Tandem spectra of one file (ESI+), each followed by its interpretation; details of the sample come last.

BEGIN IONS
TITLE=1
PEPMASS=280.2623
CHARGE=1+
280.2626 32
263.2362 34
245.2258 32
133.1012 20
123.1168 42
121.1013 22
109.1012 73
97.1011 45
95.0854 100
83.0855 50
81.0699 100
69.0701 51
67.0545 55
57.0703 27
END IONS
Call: Ion formula C18H34NO+; adduct and structure open. Likely class: Fatty Acyls. Estimated probability 1.00. tR 5.6 min.
Peak assignments: 280.2626 C18H34NO+ (precursor); 263.2362 C18H31O+ (NH3 lost); 245.2258 C18H29+ (H2O + NH3 lost); 133.1012 C10H13+ (C8H21NO lost); 123.1168 C9H15+ (C9H19NO lost); 121.1013 C9H13+ (C9H21NO lost); 109.1012 C8H13+ (C10H21NO lost); 97.1011 C7H13+ (C11H21NO lost); 95.0854 C7H11+ (C11H23NO lost); 83.0855 C6H11+ (C12H23NO lost); 81.0699 C6H9+ (C12H25NO lost); 69.0701 C5H9+; 67.0545 C5H7+; 57.0703 C4H9+

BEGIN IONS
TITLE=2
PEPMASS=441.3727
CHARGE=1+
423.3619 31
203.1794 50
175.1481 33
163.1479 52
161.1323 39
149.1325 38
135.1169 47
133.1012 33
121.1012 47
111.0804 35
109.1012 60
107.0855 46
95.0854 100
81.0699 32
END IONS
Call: Ion formula C30H49O2+; adduct and structure open. Likely class: Prenol lipids. Estimated probability 1.00. tR 5.6 min.
Peak assignments: 423.3619 C30H47O+ (H2O lost); 203.1794 C15H23+; 175.1481 C13H19+; 163.1479 C12H19+; 161.1323 C12H17+; 149.1325 C11H17+; 135.1169 C10H15+; 133.1012 C10H13+; 121.1012 C9H13+; 111.0804 C7H11O+; 109.1012 C8H13+; 107.0855 C8H11+; 95.0854 C7H11+; 81.0699 C6H9+

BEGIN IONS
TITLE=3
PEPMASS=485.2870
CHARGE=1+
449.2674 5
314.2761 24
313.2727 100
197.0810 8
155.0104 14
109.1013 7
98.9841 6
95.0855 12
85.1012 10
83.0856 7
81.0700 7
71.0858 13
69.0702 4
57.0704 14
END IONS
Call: Level 3: C22H45O9P | [M+H]+ | LPG 16:0 or isomer. The spectrum gives chain length, not branching or attachment site. Compound class: lysophosphatidylglycerol. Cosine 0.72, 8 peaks. tR 5.6 min.
Peak assignments: 449.2674 C22H42O7P+ (2 H2O lost); 313.2727 C19H37O3+ (C3H9O6P lost); 155.0104 C3H8O5P+; 109.1013 C8H13+

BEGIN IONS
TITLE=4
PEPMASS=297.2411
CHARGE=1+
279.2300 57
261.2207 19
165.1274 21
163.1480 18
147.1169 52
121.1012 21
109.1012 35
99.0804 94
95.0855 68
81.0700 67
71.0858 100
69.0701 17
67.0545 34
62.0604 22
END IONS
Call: Ion formula C18H33O3+; adduct and structure open. Estimated probability 1.00. tR 5.4 min.
Peak assignments: 279.2300 C18H31O2+ (H2O lost); 261.2207 C18H29O+ (2 H2O lost); 165.1274 C11H17O+ (C7H16O2 lost); 163.1480 C12H19+ (C6H14O3 lost); 147.1169 C11H15+ (C7H18O3 lost); 121.1012 C9H13+ (C9H20O3 lost); 109.1012 C8H13+ (C10H20O3 lost); 99.0804 C6H11O+ (C12H22O2 lost); 95.0855 C7H11+; 81.0700 C6H9+; 71.0858 C5H11+; 69.0701 C5H9+; 67.0545 C5H7+

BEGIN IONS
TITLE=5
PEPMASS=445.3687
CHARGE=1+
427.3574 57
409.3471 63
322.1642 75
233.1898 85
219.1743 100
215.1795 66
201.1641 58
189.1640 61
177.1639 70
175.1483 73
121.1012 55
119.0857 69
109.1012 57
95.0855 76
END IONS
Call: Level 4: C29H48O3 | [M+H]+. tR 5.3 min.
Peak assignments: 427.3574 C29H47O2+ (H2O lost); 409.3471 C29H45O+ (2 H2O lost); 233.1898 C16H25O+; 219.1743 C15H23O+; 215.1795 C16H23+; 201.1641 C15H21+; 189.1640 C14H21+; 177.1639 C13H21+; 175.1483 C13H19+; 121.1012 C9H13+; 119.0857 C9H11+; 109.1012 C8H13+; 95.0855 C7H11+

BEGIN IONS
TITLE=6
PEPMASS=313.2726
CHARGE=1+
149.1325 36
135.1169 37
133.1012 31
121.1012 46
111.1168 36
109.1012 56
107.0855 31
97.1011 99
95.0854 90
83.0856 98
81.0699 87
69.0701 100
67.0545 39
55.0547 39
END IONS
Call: Ion formula C19H37O3+; adduct and structure open. Likely class: Fatty Acyls. Estimated probability 1.00. tR 5.6 min.
Peak assignments: 149.1325 C11H17+ (C8H20O3 lost); 135.1169 C10H15+ (C9H22O3 lost); 133.1012 C10H13+ (C9H24O3 lost); 121.1012 C9H13+ (C10H24O3 lost); 111.1168 C8H15+; 109.1012 C8H13+; 107.0855 C8H11+; 97.1011 C7H13+; 95.0854 C7H11+; 83.0856 C6H11+; 81.0699 C6H9+; 69.0701 C5H9+; 67.0545 C5H7+; 55.0547 C4H7+

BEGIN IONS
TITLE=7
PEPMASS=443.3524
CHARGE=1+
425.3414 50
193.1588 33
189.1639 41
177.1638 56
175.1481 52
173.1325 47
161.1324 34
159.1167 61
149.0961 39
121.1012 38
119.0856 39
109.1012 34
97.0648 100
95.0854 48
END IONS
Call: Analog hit: 22-Hydoxy-2-hopen-1-one | CC(C)(O)C1CCC2(C)C1CCC1(C)C2CCC2C3(C)C(=O)C=CC(C)(C)C3CCC21C | [M+H]+ | delta +1.9793 | +O -CH2. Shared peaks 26, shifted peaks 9. Likely C29H46O3, observed as [M+H]+. The formula is firmer than the structure. tR 5.4 min.
Peak assignments: 425.3414 C29H45O2+ (H2O lost); 193.1588 C13H21O+; 189.1639 C14H21+; 177.1638 C13H21+; 175.1481 C13H19+; 173.1325 C13H17+; 161.1324 C12H17+; 159.1167 C12H15+; 149.0961 C10H13O+; 121.1012 C9H13+; 119.0856 C9H11+; 109.1012 C8H13+; 97.0648 C6H9O+; 95.0854 C7H11+

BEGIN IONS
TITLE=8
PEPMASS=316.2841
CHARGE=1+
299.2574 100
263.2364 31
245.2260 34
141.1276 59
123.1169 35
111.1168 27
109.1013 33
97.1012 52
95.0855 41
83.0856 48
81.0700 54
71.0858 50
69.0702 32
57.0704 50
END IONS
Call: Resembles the [M+NH4]+ spectrum of Neodihydroprotolichesterinic acid (CC1C(=O)OC(CCCCCCCCCC(C)(C)C)C1C(=O)O, m/z 344.2795); the precursor differs by -CO. 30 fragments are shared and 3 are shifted. Formula C18H34O3, [M+NH4]+. The formula is firmer than the structure. tR 5.5 min.
Peak assignments: 299.2574 C18H35O3+ (NH3 lost); 263.2364 C18H31O+ (2 H2O + NH3 lost); 245.2260 C18H29+ (H9NO3 lost); 123.1169 C9H15+ (C9H23NO3 lost); 111.1168 C8H15+; 109.1013 C8H13+; 97.1012 C7H13+; 95.0855 C7H11+; 83.0856 C6H11+; 81.0700 C6H9+; 71.0858 C5H11+; 69.0702 C5H9+; 57.0704 C4H9+

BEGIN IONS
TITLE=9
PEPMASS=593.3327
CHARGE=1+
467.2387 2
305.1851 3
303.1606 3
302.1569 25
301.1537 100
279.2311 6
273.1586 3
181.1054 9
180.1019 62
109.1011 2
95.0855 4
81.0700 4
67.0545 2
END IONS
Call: Ion formula C33H45N4O6+; adduct and structure open. Estimated probability 1.00. tR 5.4 min.
Peak assignments: 301.1537 C17H21N2O3+; 279.2311 C18H31O2+; 180.1019 C10H14NO2+

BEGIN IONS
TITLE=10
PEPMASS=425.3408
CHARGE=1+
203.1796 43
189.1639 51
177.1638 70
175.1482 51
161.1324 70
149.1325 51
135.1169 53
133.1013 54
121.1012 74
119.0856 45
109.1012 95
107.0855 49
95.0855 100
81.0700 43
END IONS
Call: Ion formula C29H45O2+; adduct and structure open. Estimated probability 1.00. tR 5.5 min.
Peak assignments: 203.1796 C15H23+; 189.1639 C14H21+; 177.1638 C13H21+; 175.1482 C13H19+; 161.1324 C12H17+; 149.1325 C11H17+; 135.1169 C10H15+; 133.1013 C10H13+; 121.1012 C9H13+; 119.0856 C9H11+; 109.1012 C8H13+; 107.0855 C8H11+; 95.0855 C7H11+; 81.0700 C6H9+

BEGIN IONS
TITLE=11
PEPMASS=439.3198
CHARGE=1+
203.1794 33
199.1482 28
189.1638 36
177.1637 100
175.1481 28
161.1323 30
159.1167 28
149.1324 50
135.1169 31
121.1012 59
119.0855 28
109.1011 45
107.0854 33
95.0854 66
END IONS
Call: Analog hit: 3-Hydroxy-11-ursen-28,13-olide | CC1CCC23CCC4(C)C5(C)CCC6C(C)(C)C(O)CCC6(C)C5C=CC4(OC2=O)C3C1C | [M+H-H2O]+ | delta +1.9793 | +O -CH2. 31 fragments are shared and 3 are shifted. Ion formula C29H43O3+. Treat the relationship as a lead only. tR 5.5 min.
Peak assignments: 203.1794 C15H23+; 199.1482 C15H19+; 189.1638 C14H21+; 177.1637 C13H21+; 175.1481 C13H19+; 161.1323 C12H17+; 159.1167 C12H15+; 149.1324 C11H17+; 135.1169 C10H15+; 121.1012 C9H13+; 119.0855 C9H11+; 109.1011 C8H13+; 107.0854 C8H11+; 95.0854 C7H11+

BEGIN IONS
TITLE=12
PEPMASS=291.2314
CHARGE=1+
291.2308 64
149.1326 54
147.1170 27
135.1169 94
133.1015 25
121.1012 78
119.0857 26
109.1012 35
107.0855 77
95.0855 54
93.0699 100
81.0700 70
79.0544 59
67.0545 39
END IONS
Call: Ion formula C19H31O2+; adduct and structure open. Likely class: Fatty Acyls. Estimated probability 1.00. tR 5.5 min.
Peak assignments: 291.2308 C19H31O2+ (precursor); 149.1326 C11H17+ (C8H14O2 lost); 147.1170 C11H15+ (C8H16O2 lost); 135.1169 C10H15+ (C9H16O2 lost); 133.1015 C10H13+ (C9H18O2 lost); 121.1012 C9H13+ (C10H18O2 lost); 119.0857 C9H11+ (C10H20O2 lost); 109.1012 C8H13+ (C11H18O2 lost); 107.0855 C8H11+ (C11H20O2 lost); 95.0855 C7H11+ (C12H20O2 lost); 93.0699 C7H9+ (C12H22O2 lost); 81.0700 C6H9+; 79.0544 C6H7+; 67.0545 C5H7+

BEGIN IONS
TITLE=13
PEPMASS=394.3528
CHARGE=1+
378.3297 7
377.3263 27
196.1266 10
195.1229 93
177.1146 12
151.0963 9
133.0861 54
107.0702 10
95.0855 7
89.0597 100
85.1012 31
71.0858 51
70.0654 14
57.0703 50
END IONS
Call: Likely formula C21H44O5 ([M+NH4]+, ion C21H48NO5+). Likely class: Organooxygen compounds. Estimated probability 0.98. tR 5.6 min.
Chance of each structure for C21H44O5 [M+NH4]+: 2-[2-[2-(2-tridecoxyethoxy)ethoxy]ethoxy]ethanol, CCCCCCCCCCCCCOCCOCCOCCOCCO, p=30%; 2-[2-[2-[2-(11-methyldodecoxy)ethoxy]ethoxy]ethoxy]ethanol, CC(C)CCCCCCCCCCOCCOCCOCCOCCO, p=5%; something else, p=65%
Peak assignments: 377.3263 C21H45O5+ (NH3 lost); 195.1229 C8H19O5+ (C13H29N lost); 151.0963 C6H15O4+; 107.0702 C4H11O3+; 95.0855 C7H11+; 85.1012 C6H13+; 71.0858 C5H11+; 57.0703 C4H9+

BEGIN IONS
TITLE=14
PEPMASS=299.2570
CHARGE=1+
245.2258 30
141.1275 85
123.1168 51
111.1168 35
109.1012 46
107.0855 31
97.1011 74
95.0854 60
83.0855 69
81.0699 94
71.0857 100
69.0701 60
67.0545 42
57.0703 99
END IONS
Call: Ion formula C18H35O3+; adduct and structure open. Likely class: Fatty Acyls. Estimated probability 1.00. tR 5.5 min.
Peak assignments: 245.2258 C18H29+ (3 H2O lost); 141.1275 C9H17O+ (C9H18O2 lost); 123.1168 C9H15+ (C9H20O3 lost); 111.1168 C8H15+ (C10H20O3 lost); 109.1012 C8H13+ (C10H22O3 lost); 107.0855 C8H11+ (C10H24O3 lost); 97.1011 C7H13+; 95.0854 C7H11+; 83.0855 C6H11+; 81.0699 C6H9+; 71.0857 C5H11+; 69.0701 C5H9+; 67.0545 C5H7+; 57.0703 C4H9+

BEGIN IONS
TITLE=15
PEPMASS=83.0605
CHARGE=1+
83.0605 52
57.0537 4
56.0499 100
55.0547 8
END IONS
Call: Likely formula C4H6N2 ([M+H]+, ion C4H7N2+). Estimated probability 0.97. tR 5.4 min.
Chance of each structure for C4H6N2 [M+H]+: Fomepizole, Cc1cn[nH]c1, p=38%; 4-methylimidazole, Cc1cnc[nH]1, p=7%; something else, p=55%
Peak assignments: 83.0605 C4H7N2+ (precursor); 56.0499 C3H6N+ (HCN lost)

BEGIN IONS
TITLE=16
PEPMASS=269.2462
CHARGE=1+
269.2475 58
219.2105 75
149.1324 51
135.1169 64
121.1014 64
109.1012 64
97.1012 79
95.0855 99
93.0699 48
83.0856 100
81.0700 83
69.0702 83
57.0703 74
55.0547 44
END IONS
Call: Ion formula C17H33O2+; adduct and structure open. Estimated probability 1.00. tR 5.6 min.
Peak assignments: 269.2475 C17H33O2+ (precursor); 219.2105 C16H27+ (CH6O2 lost); 135.1169 C10H15+ (C7H18O2 lost); 121.1014 C9H13+ (C8H20O2 lost); 109.1012 C8H13+ (C9H20O2 lost); 97.1012 C7H13+ (C10H20O2 lost); 95.0855 C7H11+ (C10H22O2 lost); 93.0699 C7H9+ (C10H24O2 lost); 83.0856 C6H11+ (C11H22O2 lost); 81.0700 C6H9+ (C11H24O2 lost); 69.0702 C5H9+; 57.0703 C4H9+; 55.0547 C4H7+

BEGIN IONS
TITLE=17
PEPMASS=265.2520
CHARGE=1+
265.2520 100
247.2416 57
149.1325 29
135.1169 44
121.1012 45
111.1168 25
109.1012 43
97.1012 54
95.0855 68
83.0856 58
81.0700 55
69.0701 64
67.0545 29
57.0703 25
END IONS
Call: Ion formula C18H33O+; adduct and structure open. Estimated probability 1.00. tR 5.5 min.
Peak assignments: 265.2520 C18H33O+ (precursor); 247.2416 C18H31+ (H2O lost); 149.1325 C11H17+ (C7H16O lost); 135.1169 C10H15+ (C8H18O lost); 121.1012 C9H13+ (C9H20O lost); 111.1168 C8H15+ (C10H18O lost); 109.1012 C8H13+ (C10H20O lost); 97.1012 C7H13+ (C11H20O lost); 95.0855 C7H11+ (C11H22O lost); 83.0856 C6H11+ (C12H22O lost); 81.0700 C6H9+ (C12H24O lost); 69.0701 C5H9+ (C13H24O lost); 67.0545 C5H7+ (C13H26O lost); 57.0703 C4H9+

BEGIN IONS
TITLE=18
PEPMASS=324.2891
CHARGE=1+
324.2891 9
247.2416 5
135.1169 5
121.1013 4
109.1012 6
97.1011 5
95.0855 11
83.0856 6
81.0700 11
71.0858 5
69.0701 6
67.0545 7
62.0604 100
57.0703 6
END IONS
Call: [M+H]+ of NAE 18:2, C20H37NO2. Estimated probability 0.96. tR 5.5 min.
Peak assignments: 324.2891 C20H38NO2+ (precursor); 247.2416 C18H31+ (C2H7NO2 lost); 135.1169 C10H15+ (C10H23NO2 lost); 121.1013 C9H13+; 109.1012 C8H13+; 97.1011 C7H13+; 95.0855 C7H11+; 83.0856 C6H11+; 81.0700 C6H9+; 71.0858 C5H11+; 69.0701 C5H9+; 67.0545 C5H7+; 62.0604 C2H8NO+; 57.0703 C4H9+

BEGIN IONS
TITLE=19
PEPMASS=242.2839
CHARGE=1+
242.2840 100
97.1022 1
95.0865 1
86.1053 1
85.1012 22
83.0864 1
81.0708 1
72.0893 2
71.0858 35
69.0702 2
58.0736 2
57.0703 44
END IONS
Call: Ion formula C16H36N+; adduct and structure open. Likely class: Organonitrogen compounds. Estimated probability 1.00. tR 5.5 min.
Peak assignments: 242.2840 C16H36N+ (precursor); 85.1012 C6H13+ (C10H23N lost); 71.0858 C5H11+ (C11H25N lost); 69.0702 C5H9+ (C11H27N lost); 57.0703 C4H9+ (C12H27N lost)

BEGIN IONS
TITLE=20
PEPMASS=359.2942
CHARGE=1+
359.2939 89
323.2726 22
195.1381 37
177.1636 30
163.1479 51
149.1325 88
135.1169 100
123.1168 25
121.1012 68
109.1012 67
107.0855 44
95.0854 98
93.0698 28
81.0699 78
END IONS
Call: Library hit: Lithocholic acid; C24H40O3; [M+H-H2O]+; CC(CCC(=O)O)C1CCC2C3CCC4CC(O)CCC4(C)C3CCC12C. Stereochemistry is not determined. Class: Lipids and lipid-like molecules / Steroids and steroid derivatives. tR 5.4 min.
Peak assignments: 359.2939 C24H39O2+ (precursor); 323.2726 C24H35+ (2 H2O lost); 195.1381 C12H19O2+ (C12H20 lost); 177.1636 C13H21+ (C11H18O2 lost); 163.1479 C12H19+ (C12H20O2 lost); 149.1325 C11H17+; 135.1169 C10H15+; 123.1168 C9H15+; 121.1012 C9H13+; 109.1012 C8H13+; 107.0855 C8H11+; 95.0854 C7H11+; 93.0698 C7H9+; 81.0699 C6H9+

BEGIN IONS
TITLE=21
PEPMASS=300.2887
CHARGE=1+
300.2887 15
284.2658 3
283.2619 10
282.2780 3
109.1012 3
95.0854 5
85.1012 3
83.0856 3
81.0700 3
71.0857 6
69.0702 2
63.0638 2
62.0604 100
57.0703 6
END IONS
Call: [M+H]+ of Palmitoylethanolamide (C18H37NO2); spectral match. CCCCCCCCCCCCCCCC(=O)NCCO Branching and double-bond position are not determined by this spectrum. Belongs to Organic acids and derivatives > Carboximidic acids and derivatives. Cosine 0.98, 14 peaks. tR 5.6 min.
Peak assignments: 300.2887 C18H38NO2+ (precursor); 283.2619 C18H35O2+ (NH3 lost); 282.2780 C18H36NO+ (H2O lost); 109.1012 C8H13+ (C10H25NO2 lost); 95.0854 C7H11+; 85.1012 C6H13+; 83.0856 C6H11+; 81.0700 C6H9+; 71.0857 C5H11+; 69.0702 C5H9+; 62.0604 C2H8NO+; 57.0703 C4H9+

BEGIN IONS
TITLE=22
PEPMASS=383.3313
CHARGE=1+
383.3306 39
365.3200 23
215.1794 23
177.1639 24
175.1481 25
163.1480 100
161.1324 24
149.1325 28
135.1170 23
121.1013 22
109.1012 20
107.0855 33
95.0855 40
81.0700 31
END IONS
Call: Ion formula C27H43O+; adduct and structure open. Likely class: Steroids and steroid derivatives. Estimated probability 1.00. tR 5.6 min.
Peak assignments: 383.3306 C27H43O+ (precursor); 365.3200 C27H41+ (H2O lost); 215.1794 C16H23+ (C11H20O lost); 177.1639 C13H21+; 175.1481 C13H19+; 163.1480 C12H19+; 161.1324 C12H17+; 149.1325 C11H17+; 135.1170 C10H15+; 121.1013 C9H13+; 109.1012 C8H13+; 107.0855 C8H11+; 95.0855 C7H11+; 81.0700 C6H9+

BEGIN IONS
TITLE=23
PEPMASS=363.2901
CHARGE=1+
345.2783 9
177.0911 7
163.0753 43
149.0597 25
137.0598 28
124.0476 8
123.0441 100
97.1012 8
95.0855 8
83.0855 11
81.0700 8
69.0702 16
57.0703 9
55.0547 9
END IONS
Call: Ion formula C23H39O3+; adduct and structure open. Estimated probability 0.99. tR 5.4 min.
Peak assignments: 345.2783 C23H37O2+ (H2O lost); 177.0911 C11H13O2+ (C12H26O lost); 163.0753 C10H11O2+; 149.0597 C9H9O2+; 137.0598 C8H9O2+; 123.0441 C7H7O2+; 97.1012 C7H13+; 95.0855 C7H11+; 83.0855 C6H11+; 81.0700 C6H9+; 69.0702 C5H9+; 57.0703 C4H9+; 55.0547 C4H7+

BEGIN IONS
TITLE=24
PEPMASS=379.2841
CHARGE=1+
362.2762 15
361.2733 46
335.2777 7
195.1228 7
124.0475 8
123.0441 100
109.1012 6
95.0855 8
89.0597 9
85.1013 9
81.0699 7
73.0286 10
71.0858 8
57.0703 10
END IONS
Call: Ion formula C23H39O4+; adduct and structure open. Estimated probability 0.99. tR 5.4 min.
Peak assignments: 361.2733 C23H37O3+ (H2O lost); 123.0441 C7H7O2+; 109.1012 C8H13+; 95.0855 C7H11+; 85.1013 C6H13+; 81.0699 C6H9+; 73.0286 C3H5O2+; 71.0858 C5H11+; 57.0703 C4H9+

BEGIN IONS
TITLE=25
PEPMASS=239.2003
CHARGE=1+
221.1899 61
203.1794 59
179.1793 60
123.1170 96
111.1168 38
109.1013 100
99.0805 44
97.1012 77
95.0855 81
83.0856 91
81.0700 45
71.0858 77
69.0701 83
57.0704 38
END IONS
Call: Ion formula C15H27O2+; adduct and structure open. Estimated probability 0.99. tR 5.4 min.
Peak assignments: 221.1899 C15H25O+ (H2O lost); 203.1794 C15H23+ (2 H2O lost); 179.1793 C13H23+ (C2H4O2 lost); 123.1170 C9H15+ (C6H12O2 lost); 111.1168 C8H15+ (C7H12O2 lost); 109.1013 C8H13+ (C7H14O2 lost); 99.0805 C6H11O+ (C9H16O lost); 97.1012 C7H13+ (C8H14O2 lost); 95.0855 C7H11+ (C8H16O2 lost); 83.0856 C6H11+ (C9H16O2 lost); 81.0700 C6H9+ (C9H18O2 lost); 71.0858 C5H11+ (C10H16O2 lost); 69.0701 C5H9+ (C10H18O2 lost); 57.0704 C4H9+ (C11H18O2 lost)

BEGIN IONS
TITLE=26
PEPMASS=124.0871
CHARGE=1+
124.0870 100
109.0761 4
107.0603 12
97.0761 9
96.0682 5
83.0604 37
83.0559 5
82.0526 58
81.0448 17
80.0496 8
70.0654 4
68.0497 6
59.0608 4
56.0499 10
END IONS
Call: Ion formula C6H10N3+; adduct and structure open. Estimated probability 1.00. tR 5.6 min.
Peak assignments: 124.0870 C6H10N3+ (precursor); 107.0603 C6H7N2+ (NH3 lost); 97.0761 C5H9N2+ (HCN lost); 83.0604 C4H7N2+ (C2H3N lost); 81.0448 C4H5N2+ (C2H5N lost); 80.0496 C5H6N+ (CH4N2 lost); 70.0654 C4H8N+ (C2H2N2 lost); 68.0497 C4H6N+ (C2H4N2 lost); 59.0608 C2H7N2+ (C4H3N lost); 56.0499 C3H6N+ (C3H4N2 lost)

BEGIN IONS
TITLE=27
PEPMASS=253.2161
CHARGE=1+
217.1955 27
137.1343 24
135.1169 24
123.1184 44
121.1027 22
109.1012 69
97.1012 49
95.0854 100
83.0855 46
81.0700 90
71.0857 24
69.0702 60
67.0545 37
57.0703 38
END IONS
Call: Ion formula C16H29O2+; adduct and structure open. Likely class: Fatty Acyls. Estimated probability 1.00. tR 5.4 min.
Peak assignments: 217.1955 C16H25+ (2 H2O lost); 135.1169 C10H15+ (C6H14O2 lost); 109.1012 C8H13+ (C8H16O2 lost); 97.1012 C7H13+ (C9H16O2 lost); 95.0854 C7H11+ (C9H18O2 lost); 83.0855 C6H11+ (C10H18O2 lost); 81.0700 C6H9+ (C10H20O2 lost); 71.0857 C5H11+ (C11H18O2 lost); 69.0702 C5H9+ (C11H20O2 lost); 67.0545 C5H7+ (C11H22O2 lost); 57.0703 C4H9+ (C12H20O2 lost)

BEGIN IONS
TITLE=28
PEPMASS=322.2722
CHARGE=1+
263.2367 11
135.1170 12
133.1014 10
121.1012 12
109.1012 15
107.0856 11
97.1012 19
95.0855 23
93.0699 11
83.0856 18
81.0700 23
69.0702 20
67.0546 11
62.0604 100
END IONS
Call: NAE 18:3, C20H35NO2, [M+H]+; N-acylethanolamine by its class-specific fragments. tR 5.3 min.
Peak assignments: 263.2367 C18H31O+ (C2H5NO lost); 135.1170 C10H15+ (C10H21NO2 lost); 133.1014 C10H13+ (C10H23NO2 lost); 121.1012 C9H13+; 109.1012 C8H13+; 107.0856 C8H11+; 97.1012 C7H13+; 95.0855 C7H11+; 93.0699 C7H9+; 83.0856 C6H11+; 81.0700 C6H9+; 69.0702 C5H9+; 67.0546 C5H7+; 62.0604 C2H8NO+

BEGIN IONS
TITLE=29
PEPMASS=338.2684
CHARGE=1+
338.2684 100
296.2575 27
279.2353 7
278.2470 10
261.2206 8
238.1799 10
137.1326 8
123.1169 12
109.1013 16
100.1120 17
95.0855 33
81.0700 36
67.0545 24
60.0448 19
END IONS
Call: Ion formula C20H36NO3+; adduct and structure open. Estimated probability 1.00. tR 5.4 min.
Peak assignments: 338.2684 C20H36NO3+ (precursor); 296.2575 C18H34NO2+ (C2H2O lost); 278.2470 C18H32NO+ (C2H4O2 lost); 261.2206 C18H29O+ (C2H7NO2 lost); 238.1799 C14H24NO2+ (C6H12O lost); 137.1326 C10H17+; 123.1169 C9H15+; 109.1013 C8H13+; 100.1120 C6H14N+; 95.0855 C7H11+; 81.0700 C6H9+; 67.0545 C5H7+; 60.0448 C2H6NO+

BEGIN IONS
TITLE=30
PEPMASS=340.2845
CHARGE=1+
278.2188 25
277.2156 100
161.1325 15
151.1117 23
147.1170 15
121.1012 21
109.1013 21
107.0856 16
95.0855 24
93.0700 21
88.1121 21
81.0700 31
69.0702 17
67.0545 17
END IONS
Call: Ion formula C20H38NO3+; adduct and structure open. Estimated probability 1.00. tR 5.3 min.
Peak assignments: 277.2156 C18H29O2+ (C2H9NO lost); 161.1325 C12H17+ (C8H21NO3 lost); 151.1117 C10H15O+ (C10H23NO2 lost); 147.1170 C11H15+ (C9H23NO3 lost); 121.1012 C9H13+; 109.1013 C8H13+; 107.0856 C8H11+; 95.0855 C7H11+; 93.0700 C7H9+; 88.1121 C5H14N+; 81.0700 C6H9+; 69.0702 C5H9+; 67.0545 C5H7+

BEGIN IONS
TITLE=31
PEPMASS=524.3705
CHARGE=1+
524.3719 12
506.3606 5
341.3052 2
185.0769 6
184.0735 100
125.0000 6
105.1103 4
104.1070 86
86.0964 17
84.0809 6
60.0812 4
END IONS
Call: LPC 18:0, C26H54NO7P, [M+H]+; lysophosphatidylcholine by its class-specific fragments. Branching and the place of the chain on the backbone are not determined. tR 5.5 min.
Peak assignments: 524.3719 C26H55NO7P+ (precursor); 506.3606 C26H53NO6P+ (H2O lost); 184.0735 C5H15NO4P+; 125.0000 C2H6O4P+; 104.1070 C5H14NO+; 86.0964 C5H12N+; 84.0809 C5H10N+; 60.0812 C3H10N+

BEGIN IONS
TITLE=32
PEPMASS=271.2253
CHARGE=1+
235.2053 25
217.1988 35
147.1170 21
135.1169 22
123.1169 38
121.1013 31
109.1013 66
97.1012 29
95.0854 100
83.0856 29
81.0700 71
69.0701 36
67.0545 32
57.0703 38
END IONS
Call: Likely formula C16H30O3 ([M+H]+, ion C16H31O3+). Estimated probability 0.90. tR 5.4 min.
Peak assignments: 235.2053 C16H27O+ (2 H2O lost); 147.1170 C11H15+ (C5H16O3 lost); 135.1169 C10H15+ (C6H16O3 lost); 123.1169 C9H15+ (C7H16O3 lost); 121.1013 C9H13+ (C7H18O3 lost); 109.1013 C8H13+ (C8H18O3 lost); 97.1012 C7H13+ (C9H18O3 lost); 95.0854 C7H11+ (C9H20O3 lost); 83.0856 C6H11+ (C10H20O3 lost); 81.0700 C6H9+ (C10H22O3 lost); 69.0701 C5H9+; 67.0545 C5H7+; 57.0703 C4H9+

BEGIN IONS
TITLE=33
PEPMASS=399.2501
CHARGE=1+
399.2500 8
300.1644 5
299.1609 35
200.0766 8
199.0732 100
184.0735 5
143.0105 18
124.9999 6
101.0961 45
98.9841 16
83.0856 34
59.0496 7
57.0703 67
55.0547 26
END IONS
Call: Tri(butoxyethyl)phosphate, CCCCOCCOP(=O)(OCCOCCCC)OCCOCCCC; C18H39O7P, [M+H]+. No standard was run. Likely class: Organic phosphoric acids and derivatives. Estimated probability 0.96. tR 5.3 min.
Chance of each structure for C18H39O7P [M+H]+: Tri(butoxyethyl)phosphate, CCCCOCCOP(=O)(OCCOCCCC)OCCOCCCC, p=96%; something else, p=4%
Peak assignments: 399.2500 C18H40O7P+ (precursor); 299.1609 C12H28O6P+ (*OP(=O)(OCCOCCCC)OCCOCCCC); 199.0732 C6H16O5P+; 143.0105 C2H8O5P+; 124.9999 C2H6O4P+; 101.0961 C6H13O+ (*CCOCCCC); 98.9841 H4O4P+; 83.0856 C6H11+; 59.0496 C3H7O+; 57.0703 C4H9+ (*CCCC); 55.0547 C4H7+

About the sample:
Sample origin: Mus musculus
Mass spectrometer: Q-Exactive
Preparation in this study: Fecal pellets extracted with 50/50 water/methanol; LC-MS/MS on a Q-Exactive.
Setting: In chamber
Dose: 4 weeks
Treatment: intermittent hypoxia (IHH)
Medium: high-fat diet
Cage: 9
Latitude and longitude as deposited: 32.84 N, 117.26 W
Material: feces
Genotype: LDLR knockout
Extract: 50/50 water/methanol
Time: collection 1
Data set: Mouse Fecal Metabolites
